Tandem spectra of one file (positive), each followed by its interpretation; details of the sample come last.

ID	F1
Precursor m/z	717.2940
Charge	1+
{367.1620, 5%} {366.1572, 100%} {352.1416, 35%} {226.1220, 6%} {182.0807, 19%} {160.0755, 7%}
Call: Unknown. RT 445 s.

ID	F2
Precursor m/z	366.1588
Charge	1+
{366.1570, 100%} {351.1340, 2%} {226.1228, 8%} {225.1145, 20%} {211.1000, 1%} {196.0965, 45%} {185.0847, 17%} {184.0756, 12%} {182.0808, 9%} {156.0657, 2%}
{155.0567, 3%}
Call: Level 4: C16H21FN5O4+. May be an in-source fragment of F1. RT 441 s.
Peak assignments: m/z 185.0847 C9H12FNO2+•; m/z 225.1145 C10H14FN4O+; m/z 366.1570 C16H21FN5O4+ (precursor)

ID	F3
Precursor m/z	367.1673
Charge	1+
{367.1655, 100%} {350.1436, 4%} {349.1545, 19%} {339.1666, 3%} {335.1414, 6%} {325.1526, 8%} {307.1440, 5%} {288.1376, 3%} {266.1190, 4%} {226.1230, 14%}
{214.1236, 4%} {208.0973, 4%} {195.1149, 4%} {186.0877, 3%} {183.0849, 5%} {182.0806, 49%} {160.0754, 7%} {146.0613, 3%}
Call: C21H23N2O4+; most likely C21H22N2O4 as [M+H]+. No structure assigned. RT 445 s.
Peak assignments: m/z 160.0754 C10H10NO+; m/z 182.0806 C9H12NO3+; m/z 208.0973 C11H14NO3+; m/z 226.1230 C15H16NO+; m/z 288.1376 C20H18NO+ (CH5NO3 lost); m/z 307.1440 C19H19N2O2+ (C2H4O2 lost); m/z 325.1526 C19H21N2O3+ (C2H2O lost); m/z 349.1545 C21H21N2O3+ (H2O lost); m/z 367.1655 C21H23N2O4+ (precursor)
Candidates for C21H22N2O4 [M+H]+, with the chance of each: 0.15 Speradine a, CC(=O)C1=C(O)C2C3C4C(=O)N(C)c5cccc(c54)CC3C(C)(C)N2C1=O; 0.85 none of these

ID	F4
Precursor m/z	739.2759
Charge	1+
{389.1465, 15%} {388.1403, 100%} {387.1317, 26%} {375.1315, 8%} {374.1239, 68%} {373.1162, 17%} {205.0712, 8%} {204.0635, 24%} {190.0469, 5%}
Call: Unassigned. RT 448 s.

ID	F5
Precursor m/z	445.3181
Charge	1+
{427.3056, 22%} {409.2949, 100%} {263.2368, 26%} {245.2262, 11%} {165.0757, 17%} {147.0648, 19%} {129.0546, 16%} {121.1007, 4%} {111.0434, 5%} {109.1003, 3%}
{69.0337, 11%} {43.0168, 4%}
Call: C24H45O7+; most likely C24H44O7 as [M+H]+. No structure assigned. RT 459 s.
Peak assignments: m/z 43.0168 C2H3O+; m/z 69.0337 C4H5O+; m/z 111.0434 C6H7O2+; m/z 129.0546 C6H9O3+; m/z 147.0648 C6H11O4+; m/z 165.0757 C6H13O5+; m/z 263.2368 C18H31O+; m/z 409.2949 C24H41O5+ (2 H2O lost); m/z 427.3056 C24H43O6+ (H2O lost)

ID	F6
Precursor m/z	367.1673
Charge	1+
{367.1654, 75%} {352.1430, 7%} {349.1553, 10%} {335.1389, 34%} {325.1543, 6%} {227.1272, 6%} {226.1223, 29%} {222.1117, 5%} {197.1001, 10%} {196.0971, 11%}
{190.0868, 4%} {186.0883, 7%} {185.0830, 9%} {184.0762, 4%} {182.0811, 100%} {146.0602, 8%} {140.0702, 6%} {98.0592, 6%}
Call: C21H23N2O4+; most likely C21H22N2O4 as [M+H]+. No structure assigned. RT 439 s.
Peak assignments: m/z 98.0592 C5H8NO+; m/z 140.0702 C7H10NO2+; m/z 146.0602 C9H8NO+; m/z 182.0811 C9H12NO3+; m/z 184.0762 C12H10NO+; m/z 190.0868 C11H12NO2+; m/z 196.0971 C10H14NO3+; m/z 222.1117 C12H16NO3+; m/z 226.1223 C15H16NO+; m/z 325.1543 C19H21N2O3+ (C2H2O lost); m/z 335.1389 C20H19N2O3+ (CH4O lost); m/z 349.1553 C21H21N2O3+ (H2O lost); m/z 367.1654 C21H23N2O4+ (precursor)
Candidates for C21H22N2O4 [M+H]+, with the chance of each: 0.15 Speradine a, CC(=O)C1=C(O)C2C3C4C(=O)N(C)c5cccc(c54)CC3C(C)(C)N2C1=O; 0.85 none of these

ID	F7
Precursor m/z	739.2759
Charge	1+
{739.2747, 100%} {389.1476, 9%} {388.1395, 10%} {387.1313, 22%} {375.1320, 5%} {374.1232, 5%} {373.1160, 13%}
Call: Unassigned. RT 448 s.

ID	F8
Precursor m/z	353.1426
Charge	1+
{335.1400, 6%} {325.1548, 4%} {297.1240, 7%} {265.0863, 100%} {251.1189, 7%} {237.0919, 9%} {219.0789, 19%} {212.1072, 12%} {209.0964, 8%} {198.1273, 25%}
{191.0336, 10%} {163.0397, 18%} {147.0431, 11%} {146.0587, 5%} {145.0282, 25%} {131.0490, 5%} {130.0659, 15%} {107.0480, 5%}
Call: C21H21O5+; most likely C21H20O5 as [M+H]+. No structure assigned. RT 453 s.
Peak assignments: m/z 107.0480 C7H7O+; m/z 131.0490 C9H7O+; m/z 145.0282 C9H5O2+; m/z 147.0431 C9H7O2+; m/z 191.0336 C10H7O4+; m/z 209.0964 C15H13O+; m/z 219.0789 C16H11O+; m/z 265.0863 C17H13O3+ (C4H8O2 lost)
Candidates for C21H20O5 [M+H]+, with the chance of each: 0.11 Flavipesin A, CCCOC(=O)C1(Cc2ccccc2)OC(=O)C(O)=C1c1ccccc1; 0.07 CC(C)OC(=O)C(Cc1ccccc1)c1c(O)c2ccccc2oc1=O; 0.04 CC(C)OC(=O)C1(Cc2ccccc2)OC(=O)C(O)=C1c1ccccc1 (in silico); 0.04 CC(C)OC(=O)C1(Cc2ccccc2)OC(=O)C(=Cc2ccccc2)O1 (in silico); 0.74 none of these

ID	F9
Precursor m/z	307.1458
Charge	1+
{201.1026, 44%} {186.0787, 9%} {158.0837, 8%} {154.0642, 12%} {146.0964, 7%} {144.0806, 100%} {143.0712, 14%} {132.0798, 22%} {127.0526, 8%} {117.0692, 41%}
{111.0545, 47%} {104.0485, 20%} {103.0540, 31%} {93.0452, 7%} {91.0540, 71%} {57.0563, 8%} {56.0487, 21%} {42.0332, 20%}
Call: C19H19N2O2+; most likely C19H18N2O2 as [M+H]+. No structure assigned. RT 452 s.
Peak assignments: m/z 42.0332 C2H4N+; m/z 56.0487 C3H6N+; m/z 91.0540 C7H7+; m/z 93.0452 C5H5N2+; m/z 103.0540 C8H7+; m/z 104.0485 C7H6N+; m/z 111.0545 C5H7N2O+; m/z 117.0692 C9H9+; m/z 132.0798 C9H10N+; m/z 144.0806 C10H10N+; m/z 146.0964 C10H12N+; m/z 154.0642 C11H8N+; m/z 201.1026 C12H13N2O+
Candidates for C19H18N2O2 [M+H]+, with the chance of each: 0.36 COc1nc(Cc2ccccc2)c(=O)[nH]c1Cc1ccccc1; 0.04 Cn1c(Cc2ccccc2)c(O)nc(Cc2ccccc2)c1=O (in silico); 0.60 none of these

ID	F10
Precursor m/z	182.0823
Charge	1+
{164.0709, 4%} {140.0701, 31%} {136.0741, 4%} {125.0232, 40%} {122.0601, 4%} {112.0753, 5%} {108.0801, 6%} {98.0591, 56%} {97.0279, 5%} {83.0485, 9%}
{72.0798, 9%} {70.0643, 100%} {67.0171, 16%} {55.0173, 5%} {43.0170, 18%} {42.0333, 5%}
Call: Ion formula C9H12NO3+; adduct and structure open. RT 435 s.
Peak assignments: m/z 42.0333 C2H4N+; m/z 43.0170 C2H3O+; m/z 55.0173 C3H3O+; m/z 67.0171 C4H3O+; m/z 70.0643 C4H8N+; m/z 83.0485 C5H7O+ (C4H5NO2 lost); m/z 97.0279 C5H5O2+ (C4H7NO lost); m/z 98.0591 C5H8NO+ (C4H4O2 lost); m/z 108.0801 C7H10N+ (C2H2O3 lost); m/z 112.0753 C6H10NO+ (C3H2O2 lost); m/z 122.0601 C7H8NO+ (C2H4O2 lost); m/z 125.0232 C6H5O3+ (C3H7N lost); m/z 140.0701 C7H10NO2+ (C2H2O lost)

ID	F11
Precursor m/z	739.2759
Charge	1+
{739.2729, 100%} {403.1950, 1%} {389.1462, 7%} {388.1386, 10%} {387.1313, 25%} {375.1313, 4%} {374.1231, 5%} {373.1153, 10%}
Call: Unassigned. RT 452 s.

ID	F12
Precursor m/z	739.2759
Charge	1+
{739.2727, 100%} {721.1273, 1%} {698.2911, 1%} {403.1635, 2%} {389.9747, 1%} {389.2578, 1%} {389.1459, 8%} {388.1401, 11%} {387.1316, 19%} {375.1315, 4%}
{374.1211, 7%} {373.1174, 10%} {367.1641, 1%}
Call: Not annotated. RT 454 s.

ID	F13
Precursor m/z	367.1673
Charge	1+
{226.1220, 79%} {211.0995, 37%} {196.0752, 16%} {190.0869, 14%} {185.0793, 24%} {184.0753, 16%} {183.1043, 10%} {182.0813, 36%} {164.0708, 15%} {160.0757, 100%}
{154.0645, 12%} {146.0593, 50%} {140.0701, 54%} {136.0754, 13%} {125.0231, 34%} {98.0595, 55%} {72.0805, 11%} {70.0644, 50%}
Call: C21H23N2O4+; most likely C21H22N2O4 as [M+H]+. No structure assigned. RT 441 s.
Peak assignments: m/z 70.0644 C4H8N+; m/z 72.0805 C4H10N+; m/z 98.0595 C5H8NO+; m/z 125.0231 C6H5O3+; m/z 136.0754 C8H10NO+; m/z 140.0701 C7H10NO2+; m/z 146.0593 C9H8NO+; m/z 154.0645 C11H8N+; m/z 160.0757 C10H10NO+; m/z 164.0708 C9H10NO2+; m/z 182.0813 C9H12NO3+; m/z 183.1043 C13H13N+•; m/z 184.0753 C12H10NO+; m/z 185.0793 C9H13O4+; m/z 196.0752 C13H10NO+; m/z 211.0995 C14H13NO+•; m/z 226.1220 C15H16NO+

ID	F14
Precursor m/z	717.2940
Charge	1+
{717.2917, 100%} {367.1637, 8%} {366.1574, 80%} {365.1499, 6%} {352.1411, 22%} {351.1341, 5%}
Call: No annotation. RT 444 s.

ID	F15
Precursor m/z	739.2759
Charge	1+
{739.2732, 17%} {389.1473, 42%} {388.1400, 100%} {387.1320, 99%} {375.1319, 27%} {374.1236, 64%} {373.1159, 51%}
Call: Unknown. RT 448 s.

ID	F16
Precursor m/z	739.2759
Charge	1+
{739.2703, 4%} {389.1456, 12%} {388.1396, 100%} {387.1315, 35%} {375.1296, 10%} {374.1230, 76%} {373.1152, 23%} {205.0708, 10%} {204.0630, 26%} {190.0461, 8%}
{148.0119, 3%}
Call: No confident match or formula. RT 452 s.

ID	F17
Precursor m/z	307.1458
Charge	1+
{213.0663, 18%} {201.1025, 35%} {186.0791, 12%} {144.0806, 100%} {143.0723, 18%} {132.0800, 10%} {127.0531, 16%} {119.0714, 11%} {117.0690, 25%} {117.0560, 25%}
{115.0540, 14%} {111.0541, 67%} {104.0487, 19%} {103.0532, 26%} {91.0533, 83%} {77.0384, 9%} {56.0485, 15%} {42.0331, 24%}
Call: C19H19N2O2+; most likely C19H18N2O2 as [M+H]+. No structure assigned. RT 447 s.
Peak assignments: m/z 42.0331 C2H4N+; m/z 56.0485 C3H6N+; m/z 77.0384 C6H5+; m/z 91.0533 C7H7+; m/z 103.0532 C8H7+; m/z 104.0487 C7H6N+; m/z 111.0541 C5H7N2O+; m/z 115.0540 C9H7+; m/z 117.0560 C8H7N+•; m/z 117.0690 C9H9+; m/z 127.0531 C10H7+; m/z 132.0800 C9H10N+; m/z 143.0723 C10H9N+•; m/z 144.0806 C10H10N+; m/z 186.0791 C11H10N2O+•; m/z 201.1025 C12H13N2O+; m/z 213.0663 C12H9N2O2+ (C7H10 lost)
Candidates for C19H18N2O2 [M+H]+, with the chance of each: 0.36 COc1nc(Cc2ccccc2)c(=O)[nH]c1Cc1ccccc1; 0.04 Cn1c(Cc2ccccc2)c(O)nc(Cc2ccccc2)c1=O (in silico); 0.60 none of these

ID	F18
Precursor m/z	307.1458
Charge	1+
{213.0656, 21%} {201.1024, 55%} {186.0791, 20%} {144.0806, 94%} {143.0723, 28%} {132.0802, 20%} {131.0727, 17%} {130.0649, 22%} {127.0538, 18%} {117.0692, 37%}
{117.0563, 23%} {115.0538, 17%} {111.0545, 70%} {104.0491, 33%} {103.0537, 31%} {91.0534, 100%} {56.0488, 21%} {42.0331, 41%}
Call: C19H19N2O2+; most likely C19H18N2O2 as [M+H]+. No structure assigned. RT 449 s.
Peak assignments: m/z 42.0331 C2H4N+; m/z 56.0488 C3H6N+; m/z 91.0534 C7H7+; m/z 103.0537 C8H7+; m/z 104.0491 C7H6N+; m/z 111.0545 C5H7N2O+; m/z 115.0538 C9H7+; m/z 117.0563 C8H7N+•; m/z 117.0692 C9H9+; m/z 127.0538 C10H7+; m/z 130.0649 C9H8N+; m/z 131.0727 C9H9N+•; m/z 132.0802 C9H10N+; m/z 143.0723 C10H9N+•; m/z 144.0806 C10H10N+; m/z 186.0791 C11H10N2O+•; m/z 201.1024 C12H13N2O+; m/z 213.0656 C12H9N2O2+ (C7H10 lost)
Candidates for C19H18N2O2 [M+H]+, with the chance of each: 0.36 COc1nc(Cc2ccccc2)c(=O)[nH]c1Cc1ccccc1; 0.04 Cn1c(Cc2ccccc2)c(O)nc(Cc2ccccc2)c1=O (in silico); 0.60 none of these

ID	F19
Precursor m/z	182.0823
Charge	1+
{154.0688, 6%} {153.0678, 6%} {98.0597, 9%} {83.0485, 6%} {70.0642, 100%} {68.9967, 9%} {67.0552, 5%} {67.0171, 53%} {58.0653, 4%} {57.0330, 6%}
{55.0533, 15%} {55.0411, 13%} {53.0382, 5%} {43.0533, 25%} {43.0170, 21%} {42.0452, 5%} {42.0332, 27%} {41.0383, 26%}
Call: C9H12NO3+; most likely C9H11NO3 as [M+H]+. No structure assigned. RT 435 s.
Peak assignments: m/z 41.0383 C3H5+; m/z 42.0332 C2H4N+; m/z 43.0170 C2H3O+; m/z 43.0533 C3H7+; m/z 53.0382 C4H5+; m/z 55.0533 C4H7+; m/z 57.0330 C3H5O+; m/z 58.0653 C3H8N+; m/z 67.0171 C4H3O+; m/z 68.9967 C3HO2+; m/z 70.0642 C4H8N+; m/z 83.0485 C5H7O+ (C4H5NO2 lost); m/z 98.0597 C5H8NO+ (C4H4O2 lost)
Candidates for C9H11NO3 [M+H]+, with the chance of each: 0.49 3-(dimethylaminomethylidene)-6-methylpyran-2,4-dione, CC1=CC(=O)C(=CN(C)C)C(=O)O1; 0.51 none of these

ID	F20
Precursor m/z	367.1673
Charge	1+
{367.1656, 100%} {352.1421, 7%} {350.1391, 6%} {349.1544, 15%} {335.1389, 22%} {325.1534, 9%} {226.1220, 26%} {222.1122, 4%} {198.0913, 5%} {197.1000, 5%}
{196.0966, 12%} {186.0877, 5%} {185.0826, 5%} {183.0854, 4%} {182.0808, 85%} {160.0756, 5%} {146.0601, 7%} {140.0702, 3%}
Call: C21H23N2O4+; most likely C21H22N2O4 as [M+H]+. No structure assigned. RT 441 s.
Peak assignments: m/z 140.0702 C7H10NO2+; m/z 146.0601 C9H8NO+; m/z 160.0756 C10H10NO+; m/z 182.0808 C9H12NO3+; m/z 196.0966 C10H14NO3+; m/z 198.0913 C13H12NO+; m/z 222.1122 C12H16NO3+; m/z 226.1220 C15H16NO+; m/z 325.1534 C19H21N2O3+ (C2H2O lost); m/z 335.1389 C20H19N2O3+ (CH4O lost); m/z 349.1544 C21H21N2O3+ (H2O lost); m/z 350.1391 C21H20NO4+ (NH3 lost); m/z 367.1656 C21H23N2O4+ (precursor)
Candidates for C21H22N2O4 [M+H]+, with the chance of each: 0.15 Speradine a, CC(=O)C1=C(O)C2C3C4C(=O)N(C)c5cccc(c54)CC3C(C)(C)N2C1=O; 0.85 none of these

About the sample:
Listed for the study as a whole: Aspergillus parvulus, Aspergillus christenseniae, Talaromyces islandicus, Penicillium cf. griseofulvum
MS platform: 6545 Q-TOF LC/MS
Study design: Screening of filamentous fungi for production of quinones (toluquinone, terreic acid, anthraquinones) on several agar and liquid media. Extracts of colonies, agar or supernatant were analysed by UHPLC-DAD-QTOF MS to see which strains and media yield the quinones.
Study: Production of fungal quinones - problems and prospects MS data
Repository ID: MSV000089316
